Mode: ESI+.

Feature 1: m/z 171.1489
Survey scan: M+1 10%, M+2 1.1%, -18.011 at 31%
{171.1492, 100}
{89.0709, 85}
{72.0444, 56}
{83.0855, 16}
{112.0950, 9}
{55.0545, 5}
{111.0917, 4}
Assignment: Likely formula C9H18N2O ([M+H]+, ion C9H19N2O+). Eluted at 43.2 min.
Peaks:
  m/z 171.1492 C9H19N2O+ (precursor)
  m/z 111.0917 C6H11N2+ (C3H8O lost)
  m/z 89.0709 C3H9N2O+ (C6H10 lost)
  m/z 83.0855 C6H11+ (C3H8N2O lost)
  m/z 72.0444 C3H6NO+ (C6H13N lost)
  m/z 55.0545 C4H7+ (C5H12N2O lost)
Possible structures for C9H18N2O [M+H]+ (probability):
  3-Cyclohexyl-1,1-dimethylurea, CN(C)C(=O)NC1CCCCC1: 0.28
  other: 0.72

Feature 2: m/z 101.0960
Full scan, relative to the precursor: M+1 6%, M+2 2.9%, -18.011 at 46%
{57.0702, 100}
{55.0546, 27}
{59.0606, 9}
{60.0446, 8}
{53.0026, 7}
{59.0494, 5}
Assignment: Likely formula C6H12O ([M+H]+, ion C6H13O+). Class: Organooxygen compounds. Eluted at 43.2 min.
Peaks:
  m/z 59.0494 C3H7O+ (C3H6 lost)
  m/z 57.0702 C4H9+ (C2H4O lost)
  m/z 55.0546 C4H7+ (C2H6O lost)
Possible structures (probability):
  n-Butyl vinyl ether, C=COCCCC as [M+H]+: 0.16
  2-Butoxyethanol, CCCCOCCO as [M+H-H2O]+: 0.04
  1-ethenoxy-2-methylpropane, C=COCC(C)C as [M+H]+: 0.04
  3-methylpentanal, CCC(C)CC=O as [M+H]+: 0.03
  3,3-Dimethylbutyraldehyde, CC(C)(C)CC=O as [M+H]+: 0.03
  other: 0.70

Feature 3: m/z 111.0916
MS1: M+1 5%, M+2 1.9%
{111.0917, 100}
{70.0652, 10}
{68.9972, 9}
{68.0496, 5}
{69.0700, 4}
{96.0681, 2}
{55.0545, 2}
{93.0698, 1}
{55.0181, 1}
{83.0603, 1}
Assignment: The ion is C6H11N2+. Eluted at 43.2 min.
Peaks:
  m/z 111.0917 C6H11N2+ (precursor)
  m/z 83.0603 C4H7N2+ (C2H4 lost)
  m/z 70.0652 C4H8N+ (C2H3N lost)
  m/z 69.0700 C5H9+ (CH2N2 lost)
  m/z 68.0496 C4H6N+ (C2H5N lost)
  m/z 55.0545 C4H7+ (C2H4N2 lost)

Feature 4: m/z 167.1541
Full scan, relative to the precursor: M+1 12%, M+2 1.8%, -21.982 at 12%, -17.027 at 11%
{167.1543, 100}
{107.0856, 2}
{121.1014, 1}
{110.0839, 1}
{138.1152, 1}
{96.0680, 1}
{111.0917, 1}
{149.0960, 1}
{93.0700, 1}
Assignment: The ion is C10H19N2+. Eluted at 43.2 min.
Peaks:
  m/z 167.1543 C10H19N2+ (precursor)
  m/z 121.1014 C9H13+ (CH6N2 lost)
  m/z 111.0917 C6H11N2+ (C4H8 lost)
  m/z 107.0856 C8H11+ (C2H8N2 lost)
  m/z 93.0700 C7H9+ (C3H10N2 lost)

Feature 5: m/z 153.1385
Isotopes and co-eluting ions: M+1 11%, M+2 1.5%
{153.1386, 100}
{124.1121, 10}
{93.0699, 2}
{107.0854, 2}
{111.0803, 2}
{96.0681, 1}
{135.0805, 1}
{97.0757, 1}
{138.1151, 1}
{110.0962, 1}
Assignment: The ion is C9H17N2+. Eluted at 43.2 min.
Peaks:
  m/z 153.1386 C9H17N2+ (precursor)
  m/z 124.1121 C8H14N+ (CH3N lost)
  m/z 110.0962 C7H12N+ (C2H5N lost)
  m/z 107.0854 C8H11+ (CH6N2 lost)
  m/z 97.0757 C5H9N2+ (C4H8 lost)
  m/z 93.0699 C7H9+ (C2H8N2 lost)

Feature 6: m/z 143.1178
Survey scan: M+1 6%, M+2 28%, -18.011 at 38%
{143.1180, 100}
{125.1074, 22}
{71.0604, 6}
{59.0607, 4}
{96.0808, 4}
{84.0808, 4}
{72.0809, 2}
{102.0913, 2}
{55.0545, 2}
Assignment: The ion is C7H15N2O+. Eluted at 43.2 min.
Peaks:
  m/z 143.1180 C7H15N2O+ (precursor)
  m/z 125.1074 C7H13N2+ (H2O lost)
  m/z 102.0913 C5H12NO+ (C2H3N lost)
  m/z 96.0808 C6H10N+ (CH5NO lost)
  m/z 84.0808 C5H10N+ (C2H5NO lost)
  m/z 72.0809 C4H10N+ (C3H5NO lost)
  m/z 71.0604 C3H7N2+ (C4H8O lost)
  m/z 59.0607 C2H7N2+ (C5H8O lost)
  m/z 55.0545 C4H7+ (C3H8N2O lost)

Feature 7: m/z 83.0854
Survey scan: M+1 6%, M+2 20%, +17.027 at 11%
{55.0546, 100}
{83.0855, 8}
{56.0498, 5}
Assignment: The ion is C6H11+. Eluted at 43.2 min.
Peaks:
  m/z 83.0855 C6H11+ (precursor)
  m/z 55.0546 C4H7+ (C2H4 lost)

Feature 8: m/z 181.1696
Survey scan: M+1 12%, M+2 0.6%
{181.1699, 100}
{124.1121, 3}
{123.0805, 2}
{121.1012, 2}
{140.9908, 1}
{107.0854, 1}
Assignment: The ion is C11H21N2+. Eluted at 43.2 min.
Peaks:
  m/z 181.1699 C11H21N2+ (precursor)
  m/z 124.1121 C8H14N+ (C3H7N lost)
  m/z 121.1012 C9H13+ (C2H8N2 lost)
  m/z 107.0854 C8H11+ (C3H10N2 lost)

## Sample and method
Species: Mus musculus
Mass spectrometer: Thermo Exactive Plus Orbitrap
Genotype: wild type
Material: bone marrow-derived macrophages
Treatment: cystine starvation
Method: HILIC, positive mode
Time: 9 h
Run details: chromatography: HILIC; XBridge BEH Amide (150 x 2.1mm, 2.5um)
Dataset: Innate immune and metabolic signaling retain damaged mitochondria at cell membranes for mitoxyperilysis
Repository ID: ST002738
